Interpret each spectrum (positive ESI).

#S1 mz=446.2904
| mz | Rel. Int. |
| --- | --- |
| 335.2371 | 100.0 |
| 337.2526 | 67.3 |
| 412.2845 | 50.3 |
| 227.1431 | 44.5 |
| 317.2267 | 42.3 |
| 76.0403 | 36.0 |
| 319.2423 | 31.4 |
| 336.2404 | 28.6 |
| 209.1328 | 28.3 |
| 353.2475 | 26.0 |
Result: Fragment formulas: 337.2526 C24H33O+, 335.2371 C24H31O+, 227.1431 C16H19O+. Ion formula C26H40NO5+; adduct and structure open. Likely class: Steroids and steroid derivatives. tR 7.8 min.

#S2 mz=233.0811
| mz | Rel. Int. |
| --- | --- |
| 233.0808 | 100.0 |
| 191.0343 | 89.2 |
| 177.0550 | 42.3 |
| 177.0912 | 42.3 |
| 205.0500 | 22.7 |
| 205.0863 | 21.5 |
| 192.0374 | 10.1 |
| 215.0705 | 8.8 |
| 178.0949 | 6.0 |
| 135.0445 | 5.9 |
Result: Assigned ions: 205.0500 C11H9O4+, 191.0343 C10H7O4+, 177.0912 C11H13O2+, 177.0550 C10H9O3+. Ion formula C13H13O4+; adduct and structure open. tR 7.8 min.

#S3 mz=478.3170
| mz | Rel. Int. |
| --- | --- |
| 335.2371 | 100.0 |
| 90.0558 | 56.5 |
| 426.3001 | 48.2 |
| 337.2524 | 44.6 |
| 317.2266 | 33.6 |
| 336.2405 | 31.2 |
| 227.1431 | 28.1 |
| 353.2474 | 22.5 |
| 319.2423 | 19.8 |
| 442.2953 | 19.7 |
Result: Peaks explained: 353.2474 C24H33O2+, 337.2524 C24H33O+, 335.2371 C24H31O+, 317.2266 C24H29+, 227.1431 C16H19O+, 90.0558 C3H8NO2+. Ion formula C27H44NO6+; adduct and structure open. Likely class: Steroids and steroid derivatives. tR 7.8 min.

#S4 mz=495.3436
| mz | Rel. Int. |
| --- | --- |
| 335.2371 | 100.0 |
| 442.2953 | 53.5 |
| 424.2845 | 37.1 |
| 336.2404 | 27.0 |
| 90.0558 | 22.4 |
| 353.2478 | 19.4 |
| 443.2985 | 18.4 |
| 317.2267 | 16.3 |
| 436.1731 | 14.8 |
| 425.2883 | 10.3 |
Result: Fragment formulas: 442.2953 C27H40NO4+, 424.2845 C27H38NO3+, 335.2371 C24H31O+. C27H47N2O6+; most likely C27H43NO6 as [M+NH4]+. No structure assigned. Likely class: Steroids and steroid derivatives. tR 7.8 min.

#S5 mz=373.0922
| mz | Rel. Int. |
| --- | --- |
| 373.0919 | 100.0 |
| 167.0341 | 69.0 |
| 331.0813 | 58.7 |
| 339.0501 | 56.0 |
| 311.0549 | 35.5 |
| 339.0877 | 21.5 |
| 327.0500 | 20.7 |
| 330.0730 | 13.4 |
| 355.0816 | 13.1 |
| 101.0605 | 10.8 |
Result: Peaks explained: 339.0501 C18H11O7+, 331.0813 C17H15O7+, 311.0549 C17H11O6+, 167.0341 C8H7O4+. C19H17O8+ fits the precursor and fragments; [M+H]+ of C19H16O8. Structure not assigned. tR 7.9 min.

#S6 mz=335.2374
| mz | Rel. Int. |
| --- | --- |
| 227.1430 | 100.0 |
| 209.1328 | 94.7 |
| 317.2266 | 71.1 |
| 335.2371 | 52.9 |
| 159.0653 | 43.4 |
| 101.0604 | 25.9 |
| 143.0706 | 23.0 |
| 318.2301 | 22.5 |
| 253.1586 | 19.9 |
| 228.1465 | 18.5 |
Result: Ion formula C24H31O+; adduct and structure open. May be an in-source fragment. tR 7.9 min.

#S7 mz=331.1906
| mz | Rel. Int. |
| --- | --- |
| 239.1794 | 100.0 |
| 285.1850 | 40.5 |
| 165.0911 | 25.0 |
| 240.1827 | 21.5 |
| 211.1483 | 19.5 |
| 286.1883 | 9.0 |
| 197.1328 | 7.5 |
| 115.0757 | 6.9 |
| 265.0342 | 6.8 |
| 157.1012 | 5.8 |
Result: Assigned ions: 285.1850 C19H25O2+, 239.1794 C18H23+. Ion formula C20H27O4+; adduct and structure open. tR 7.9 min.

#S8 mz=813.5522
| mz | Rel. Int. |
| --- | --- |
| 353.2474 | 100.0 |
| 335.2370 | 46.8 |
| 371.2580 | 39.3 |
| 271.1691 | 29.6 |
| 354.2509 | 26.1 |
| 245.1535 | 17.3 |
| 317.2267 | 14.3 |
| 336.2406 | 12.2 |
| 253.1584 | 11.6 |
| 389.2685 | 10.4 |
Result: Peaks explained: 371.2580 C24H35O3+, 353.2474 C24H33O2+, 335.2370 C24H31O+. Ion formula C48H77O10+; adduct and structure open. Likely class: Steroids and steroid derivatives. tR 7.9 min.
Ranked candidates for C24H38O5 [2M+H]+: 3-alpha-7-beta-12-keto, CC(CCC(=O)O)C1CCC2C3C(O)CC4CC(O)CCC4(C)C3CC(=O)C12C 0.30; other 0.70

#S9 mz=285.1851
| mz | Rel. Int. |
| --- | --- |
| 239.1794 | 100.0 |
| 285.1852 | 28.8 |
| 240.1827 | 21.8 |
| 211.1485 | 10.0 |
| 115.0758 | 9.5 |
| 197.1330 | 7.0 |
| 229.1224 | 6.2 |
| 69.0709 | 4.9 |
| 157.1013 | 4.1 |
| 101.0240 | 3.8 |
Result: Fragments: 239.1794 C18H23+, 211.1485 C16H19+. Ion formula C19H25O2+; adduct and structure open. Co-elutes with S7, which gives this ion as a fragment: possibly formed in the source. tR 7.9 min.

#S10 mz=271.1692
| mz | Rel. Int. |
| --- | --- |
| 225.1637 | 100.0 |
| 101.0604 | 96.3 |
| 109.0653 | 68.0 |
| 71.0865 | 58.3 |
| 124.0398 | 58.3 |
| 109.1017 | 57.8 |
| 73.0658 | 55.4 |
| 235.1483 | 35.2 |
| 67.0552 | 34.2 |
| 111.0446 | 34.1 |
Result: Ion formula C18H23O2+; adduct and structure open. tR 7.9 min.

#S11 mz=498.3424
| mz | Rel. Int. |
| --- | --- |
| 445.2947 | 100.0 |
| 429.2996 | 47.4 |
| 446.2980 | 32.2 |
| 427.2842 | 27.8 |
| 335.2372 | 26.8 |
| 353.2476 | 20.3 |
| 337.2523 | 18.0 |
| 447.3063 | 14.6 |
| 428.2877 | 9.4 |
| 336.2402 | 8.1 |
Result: Main product ions: 445.2947 C27H41O5+, 427.2842 C27H39O4+, 335.2372 C24H31O+. C27H48NO7+; most likely C27H44O7 as [M+NH4]+. No structure assigned. Likely class: Steroids and steroid derivatives. tR 7.9 min.
Ranked candidates for C27H44O7 [M+NH4]+: CC(CCC(=O)OCC(O)CO)C1CCC2C3C(=O)CC4CC(O)CCC4(C)C3CC(O)C12C (in silico) 0.20; other 0.80

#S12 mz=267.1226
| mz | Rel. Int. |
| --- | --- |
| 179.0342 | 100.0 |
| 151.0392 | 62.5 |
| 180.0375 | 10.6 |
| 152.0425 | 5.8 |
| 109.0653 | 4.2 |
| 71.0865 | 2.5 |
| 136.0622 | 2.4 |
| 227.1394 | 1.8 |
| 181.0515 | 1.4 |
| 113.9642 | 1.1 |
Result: Assigned ions: 179.0342 C9H7O4+, 151.0392 C8H7O3+, 109.0653 C7H9O+. C14H19O5+; most likely C14H18O5 as [M+H]+. No structure assigned. tR 7.9 min.

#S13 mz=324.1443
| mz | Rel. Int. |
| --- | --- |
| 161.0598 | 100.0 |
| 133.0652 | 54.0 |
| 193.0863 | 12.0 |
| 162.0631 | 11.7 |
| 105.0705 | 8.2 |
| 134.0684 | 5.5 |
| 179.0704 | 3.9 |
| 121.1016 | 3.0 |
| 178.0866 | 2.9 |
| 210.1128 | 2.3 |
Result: Peaks explained: 193.0863 C11H13O3+, 161.0598 C10H9O2+, 133.0652 C9H9O+, 105.0705 C8H9+. Ion formula C16H22NO6+; adduct and structure open. tR 8.0 min.

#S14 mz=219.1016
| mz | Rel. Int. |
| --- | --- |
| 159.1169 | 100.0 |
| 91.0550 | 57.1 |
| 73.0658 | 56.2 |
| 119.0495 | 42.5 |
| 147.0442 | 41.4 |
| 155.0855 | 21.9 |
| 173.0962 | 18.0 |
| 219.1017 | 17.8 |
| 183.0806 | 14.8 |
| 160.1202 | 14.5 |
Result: Peaks explained: 173.0962 C12H13O+, 155.0855 C12H11+, 147.0442 C9H7O2+, 119.0495 C8H7O+, 91.0550 C7H7+, 73.0658 C4H9O+. Ion formula C13H15O3+; adduct and structure open. tR 8.0 min.

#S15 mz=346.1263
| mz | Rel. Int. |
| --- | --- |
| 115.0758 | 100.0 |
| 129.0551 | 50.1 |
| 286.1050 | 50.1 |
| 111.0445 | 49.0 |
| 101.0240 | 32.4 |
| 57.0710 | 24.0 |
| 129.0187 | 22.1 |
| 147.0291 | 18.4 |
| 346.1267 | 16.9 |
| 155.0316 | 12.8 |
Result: Ion formula C16H21NNaO6+; adduct and structure open. Another ion of the same compound would help confirm this. tR 8.0 min.

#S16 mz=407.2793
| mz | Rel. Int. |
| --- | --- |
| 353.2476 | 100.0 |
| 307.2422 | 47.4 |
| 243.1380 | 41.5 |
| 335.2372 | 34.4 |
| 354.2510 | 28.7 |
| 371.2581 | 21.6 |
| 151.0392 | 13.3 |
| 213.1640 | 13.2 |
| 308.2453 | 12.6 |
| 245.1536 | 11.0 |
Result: Main product ions: 353.2476 C24H33O2+, 307.2422 C23H31+. Level 3: C24H38O5 | [M+H]+ | 3-alpha-7-beta-12-keto or isomer | CC(CCC(=O)O)C1CCC2C3C(O)CC4CC(O)CCC4(C)C3CC(=O)C12C. Belongs to Lipids and lipid-like molecules > Steroids and steroid derivatives. tR 8.0 min.

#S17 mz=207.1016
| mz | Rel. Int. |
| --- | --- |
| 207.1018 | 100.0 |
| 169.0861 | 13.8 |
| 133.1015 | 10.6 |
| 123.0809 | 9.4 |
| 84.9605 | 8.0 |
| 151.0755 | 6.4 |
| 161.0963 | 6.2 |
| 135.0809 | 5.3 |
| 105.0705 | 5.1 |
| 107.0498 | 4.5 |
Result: Peaks explained: 169.0861 C9H13O3+, 133.1015 C10H13+, 123.0809 C8H11O+. Formula only (level 4): ion C12H15O3+; adduct uncertain. tR 8.0 min.

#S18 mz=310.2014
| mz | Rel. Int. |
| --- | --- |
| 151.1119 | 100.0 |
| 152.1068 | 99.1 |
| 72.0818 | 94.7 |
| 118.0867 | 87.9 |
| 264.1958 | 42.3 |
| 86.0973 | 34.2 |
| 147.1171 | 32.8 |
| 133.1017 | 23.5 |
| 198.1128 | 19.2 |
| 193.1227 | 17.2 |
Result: Fragments: 152.1068 C9H14NO+, 151.1119 C10H15O+, 72.0818 C4H10N+. C17H28NO4+; most likely C17H27NO4 as [M+H]+. No structure assigned. tR 8.0 min.

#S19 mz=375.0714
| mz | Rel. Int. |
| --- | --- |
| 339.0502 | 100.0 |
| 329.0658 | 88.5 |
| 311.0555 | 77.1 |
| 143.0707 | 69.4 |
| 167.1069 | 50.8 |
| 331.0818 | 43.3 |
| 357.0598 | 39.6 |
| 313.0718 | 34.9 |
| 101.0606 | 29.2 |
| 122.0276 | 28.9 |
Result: Fragments: 339.0502 C18H11O7+, 329.0658 C17H13O7+, 311.0555 C17H11O6+. C18H15O9+; most likely C18H14O9 as [M+H]+. No structure assigned. tR 8.0 min.

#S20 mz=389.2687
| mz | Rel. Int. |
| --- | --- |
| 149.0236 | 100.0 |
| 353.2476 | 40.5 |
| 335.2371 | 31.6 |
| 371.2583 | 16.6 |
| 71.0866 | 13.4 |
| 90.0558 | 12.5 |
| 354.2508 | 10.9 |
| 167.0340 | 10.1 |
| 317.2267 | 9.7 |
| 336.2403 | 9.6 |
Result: Peaks explained: 353.2476 C24H33O2+, 335.2371 C24H31O+, 149.0236 C8H5O3+. Ion formula C24H37O4+; adduct and structure open. Likely class: Steroids and steroid derivatives. tR 8.1 min.

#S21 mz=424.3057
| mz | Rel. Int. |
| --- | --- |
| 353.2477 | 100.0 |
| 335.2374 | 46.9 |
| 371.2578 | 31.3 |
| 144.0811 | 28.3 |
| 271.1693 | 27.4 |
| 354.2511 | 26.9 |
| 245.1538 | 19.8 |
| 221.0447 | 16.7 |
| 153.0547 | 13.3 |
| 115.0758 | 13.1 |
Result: Main product ions: 371.2578 C24H35O3+, 353.2477 C24H33O2+, 335.2374 C24H31O+, 153.0547 C8H9O3+. Ion formula C24H42NO5+; adduct and structure open. Likely class: Steroids and steroid derivatives. tR 8.1 min.

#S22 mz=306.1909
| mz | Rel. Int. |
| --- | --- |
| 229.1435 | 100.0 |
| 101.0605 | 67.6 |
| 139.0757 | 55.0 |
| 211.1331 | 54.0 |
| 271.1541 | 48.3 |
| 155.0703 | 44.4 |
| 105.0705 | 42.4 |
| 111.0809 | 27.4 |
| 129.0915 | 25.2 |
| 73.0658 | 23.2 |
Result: Fragments: 229.1435 C12H21O4+, 211.1331 C12H19O3+, 139.0757 C8H11O2+, 101.0605 C5H9O2+. C14H28NO6+; most likely C14H24O6 as [M+NH4]+. No structure assigned. tR 8.1 min.

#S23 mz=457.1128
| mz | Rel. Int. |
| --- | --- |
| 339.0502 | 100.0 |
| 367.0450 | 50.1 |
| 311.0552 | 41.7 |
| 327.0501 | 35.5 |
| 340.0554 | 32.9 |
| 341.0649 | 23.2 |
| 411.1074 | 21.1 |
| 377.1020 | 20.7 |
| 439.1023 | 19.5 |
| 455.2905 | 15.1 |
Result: Assigned ions: 367.0450 C19H11O8+, 339.0502 C18H11O7+, 311.0552 C17H11O6+. Ion formula C23H21O10+; adduct and structure open. tR 8.1 min.

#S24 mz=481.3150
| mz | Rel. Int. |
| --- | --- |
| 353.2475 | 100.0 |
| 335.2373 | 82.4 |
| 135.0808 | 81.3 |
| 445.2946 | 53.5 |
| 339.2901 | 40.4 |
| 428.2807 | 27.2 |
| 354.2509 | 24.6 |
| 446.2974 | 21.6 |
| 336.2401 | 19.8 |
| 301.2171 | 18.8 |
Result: Main product ions: 445.2946 C27H41O5+, 353.2475 C24H33O2+, 335.2373 C24H31O+, 135.0808 C9H11O+. C27H45O7+; most likely C27H44O7 as [M+H]+. No structure assigned. Likely class: Steroids and steroid derivatives. tR 8.1 min.

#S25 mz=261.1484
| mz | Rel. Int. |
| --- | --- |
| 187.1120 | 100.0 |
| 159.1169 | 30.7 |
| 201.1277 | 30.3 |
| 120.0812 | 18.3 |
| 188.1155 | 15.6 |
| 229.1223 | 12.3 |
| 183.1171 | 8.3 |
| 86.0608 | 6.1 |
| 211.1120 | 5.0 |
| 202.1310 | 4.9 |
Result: Main product ions: 229.1223 C15H17O2+, 201.1277 C14H17O+, 187.1120 C13H15O+, 159.1169 C12H15+. Level 4: C16H21O3+. tR 8.1 min.

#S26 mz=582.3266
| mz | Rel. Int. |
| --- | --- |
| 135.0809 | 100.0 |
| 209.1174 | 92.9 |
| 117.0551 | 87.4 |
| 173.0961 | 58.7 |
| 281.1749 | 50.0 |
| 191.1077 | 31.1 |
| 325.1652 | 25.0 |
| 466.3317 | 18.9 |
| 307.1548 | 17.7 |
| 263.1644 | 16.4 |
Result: C30H48NO10+; most likely C30H44O10 as [M+NH4]+. No structure assigned. Likely class: Benzene and substituted derivatives. tR 8.1 min.

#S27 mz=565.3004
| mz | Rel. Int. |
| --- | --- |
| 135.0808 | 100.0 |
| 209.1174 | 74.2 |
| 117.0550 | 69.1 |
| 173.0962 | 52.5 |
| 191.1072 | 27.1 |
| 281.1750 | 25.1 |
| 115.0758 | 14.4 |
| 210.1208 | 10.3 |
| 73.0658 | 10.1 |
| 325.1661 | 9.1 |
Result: C30H45O10+; most likely C30H44O10 as [M+H]+. No structure assigned. Likely class: Benzene and substituted derivatives. tR 8.1 min.

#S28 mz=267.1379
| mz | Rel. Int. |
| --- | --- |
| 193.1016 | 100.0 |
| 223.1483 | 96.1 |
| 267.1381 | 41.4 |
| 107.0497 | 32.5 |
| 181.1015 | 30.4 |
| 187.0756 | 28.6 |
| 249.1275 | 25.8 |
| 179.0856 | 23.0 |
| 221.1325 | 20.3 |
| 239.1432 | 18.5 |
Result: Peaks explained: 223.1483 C17H19+, 193.1016 C15H13+. Ion formula C18H19O2+; adduct and structure open. tR 8.1 min.

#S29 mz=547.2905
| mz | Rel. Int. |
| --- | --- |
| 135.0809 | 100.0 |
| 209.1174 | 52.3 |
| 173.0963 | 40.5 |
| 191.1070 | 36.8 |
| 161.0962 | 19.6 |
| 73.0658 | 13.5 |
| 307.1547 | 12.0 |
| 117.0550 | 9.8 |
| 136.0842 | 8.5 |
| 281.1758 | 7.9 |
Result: Ion formula C30H43O9+; adduct and structure open. Another ion of the same compound would help confirm this. tR 8.2 min.

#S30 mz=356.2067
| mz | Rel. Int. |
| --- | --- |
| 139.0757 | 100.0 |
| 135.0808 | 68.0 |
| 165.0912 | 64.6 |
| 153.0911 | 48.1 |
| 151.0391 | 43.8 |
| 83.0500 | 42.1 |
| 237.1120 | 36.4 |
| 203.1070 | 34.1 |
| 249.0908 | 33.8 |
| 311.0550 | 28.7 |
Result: Assigned ions: 165.0912 C10H13O2+, 153.0911 C9H13O2+, 139.0757 C8H11O2+, 135.0808 C9H11O+. C18H30NO6+; most likely C18H26O6 as [M+NH4]+. No structure assigned. tR 8.2 min.

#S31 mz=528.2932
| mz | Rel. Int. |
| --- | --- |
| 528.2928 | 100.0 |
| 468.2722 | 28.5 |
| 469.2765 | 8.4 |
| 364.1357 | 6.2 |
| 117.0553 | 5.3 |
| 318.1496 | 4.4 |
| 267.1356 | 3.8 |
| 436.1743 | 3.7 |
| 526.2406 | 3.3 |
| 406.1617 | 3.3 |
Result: Fragment formulas: 468.2722 C26H39NNaO5+, 117.0553 C5H9O3+. Ion formula C28H43NNaO7+; adduct and structure open. tR 8.2 min.

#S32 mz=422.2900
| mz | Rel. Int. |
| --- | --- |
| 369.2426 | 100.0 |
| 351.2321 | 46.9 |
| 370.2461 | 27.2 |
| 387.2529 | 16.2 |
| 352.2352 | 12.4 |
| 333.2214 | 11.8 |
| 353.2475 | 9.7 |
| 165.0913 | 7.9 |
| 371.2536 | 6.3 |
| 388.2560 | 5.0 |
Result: Fragments: 387.2529 C24H35O4+, 369.2426 C24H33O3+, 351.2321 C24H31O2+, 333.2214 C24H29O+. C24H40NO5+; most likely C24H36O5 as [M+NH4]+. No structure assigned. Likely class: Steroids and steroid derivatives. tR 8.2 min.
Ranked candidates for C24H36O5 [M+NH4]+: 3a-7,12-diketo-cholanic-acid, CC(CCC(=O)O)C1CCC2C3C(=O)CC4CC(O)CCC4(C)C3CC(=O)C12C 0.15; 3alpha,12alpha-Dihydroxy-6-oxo-5beta-chol-7-en-24-oic Acid, CC(CCC(=O)O)C1CCC2C3=CC(=O)C4CC(O)CCC4(C)C3CC(O)C21C 0.06; 6,7-diketolithocholic acid, CC(CCC(=O)O)C1CCC2C3C(=O)C(=O)C4CC(O)CCC4(C)C3CCC12C 0.05; other 0.74

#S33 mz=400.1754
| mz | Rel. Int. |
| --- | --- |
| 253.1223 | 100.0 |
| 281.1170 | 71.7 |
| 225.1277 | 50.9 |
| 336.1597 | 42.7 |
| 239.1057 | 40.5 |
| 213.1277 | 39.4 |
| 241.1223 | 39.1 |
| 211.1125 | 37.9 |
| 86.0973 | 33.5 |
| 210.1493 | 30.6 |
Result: Fragments: 281.1170 C18H17O3+, 253.1223 C17H17O2+, 225.1277 C16H17O+. C22H26NO6+; most likely C22H25NO6 as [M+H]+. No structure assigned. tR 8.2 min.

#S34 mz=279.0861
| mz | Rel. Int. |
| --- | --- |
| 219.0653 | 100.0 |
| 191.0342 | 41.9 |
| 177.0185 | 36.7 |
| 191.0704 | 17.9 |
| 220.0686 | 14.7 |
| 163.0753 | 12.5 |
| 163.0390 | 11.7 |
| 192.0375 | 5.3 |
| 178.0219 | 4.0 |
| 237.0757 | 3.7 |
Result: C14H15O6+; most likely C14H14O6 as [M+H]+. No structure assigned. tR 8.2 min.

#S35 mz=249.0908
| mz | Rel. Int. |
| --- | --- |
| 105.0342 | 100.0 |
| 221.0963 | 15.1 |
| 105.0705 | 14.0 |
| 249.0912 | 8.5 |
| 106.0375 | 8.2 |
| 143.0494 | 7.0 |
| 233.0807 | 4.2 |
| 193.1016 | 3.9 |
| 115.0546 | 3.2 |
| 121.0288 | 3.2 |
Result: Assigned ions: 221.0963 C16H13O+, 105.0342 C7H5O+. Ion formula C17H13O2+; adduct and structure open. tR 8.3 min.

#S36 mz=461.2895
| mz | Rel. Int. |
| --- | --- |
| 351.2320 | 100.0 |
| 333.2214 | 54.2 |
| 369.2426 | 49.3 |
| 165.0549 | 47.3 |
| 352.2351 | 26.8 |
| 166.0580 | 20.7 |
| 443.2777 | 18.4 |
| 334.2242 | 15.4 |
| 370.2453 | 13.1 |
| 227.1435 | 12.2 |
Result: Assigned ions: 351.2320 C24H31O2+, 333.2214 C24H29O+. Ion formula C27H41O6+; adduct and structure open. Likely class: Steroids and steroid derivatives. tR 8.3 min.

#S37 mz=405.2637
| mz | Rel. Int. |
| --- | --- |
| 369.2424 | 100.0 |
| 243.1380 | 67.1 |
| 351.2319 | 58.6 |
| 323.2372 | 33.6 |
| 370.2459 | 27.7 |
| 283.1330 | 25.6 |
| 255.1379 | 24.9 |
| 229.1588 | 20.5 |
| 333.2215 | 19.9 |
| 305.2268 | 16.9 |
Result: Main product ions: 369.2424 C24H33O3+, 351.2319 C24H31O2+, 243.1380 C16H19O2+. C24H37O5+; most likely C24H36O5 as [M+H]+. No structure assigned. Likely class: Steroids and steroid derivatives. tR 8.3 min.
Ranked candidates: 7beta-hydroxy-3,12-dioxo-5beta-cholan-24-oate, CC(CCC(=O)O)C1CCC2C3C(O)CC4CC(=O)CCC4(C)C3CC(=O)C12C as [M+H]+ 0.16; 3alpha,12alpha-Dihydroxy-6-oxo-5beta-chol-7-en-24-oic Acid, CC(CCC(=O)O)C1CCC2C3=CC(=O)C4CC(O)CCC4(C)C3CC(O)C21C as [M+H]+ 0.11; CC(CCC(=O)O)C1CCC2C3C(O)CC4CC(O)CCC4(C)C3C(=O)C(O)C12C as [M+H-H2O]+ 0.04; CC12CCC(O)CC1CC(=O)C1(C)C2CC(=O)C2(C)C(CCCC(=O)O)CCC21 as [M+H]+ 0.03; other 0.66

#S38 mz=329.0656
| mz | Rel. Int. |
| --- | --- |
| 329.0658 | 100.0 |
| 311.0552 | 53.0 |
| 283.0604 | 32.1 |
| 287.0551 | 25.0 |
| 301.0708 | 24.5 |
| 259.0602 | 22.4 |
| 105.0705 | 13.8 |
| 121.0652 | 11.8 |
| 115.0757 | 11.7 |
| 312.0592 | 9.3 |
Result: Fragments: 311.0552 C17H11O6+, 301.0708 C16H13O6+, 287.0551 C15H11O6+, 283.0604 C16H11O5+. Ion formula C17H13O7+; adduct and structure open. tR 8.3 min.

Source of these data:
Organism: Fusarium fujikuroi
Instrument: Q Exactive
Material: culture extract
Medium: low-nitrogen ICI medium (6 mM NH4NO3)
Treatment: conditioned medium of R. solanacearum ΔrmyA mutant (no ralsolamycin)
Project: Fusarium
Tags: Co-Culture 10% ICI 100% ICI
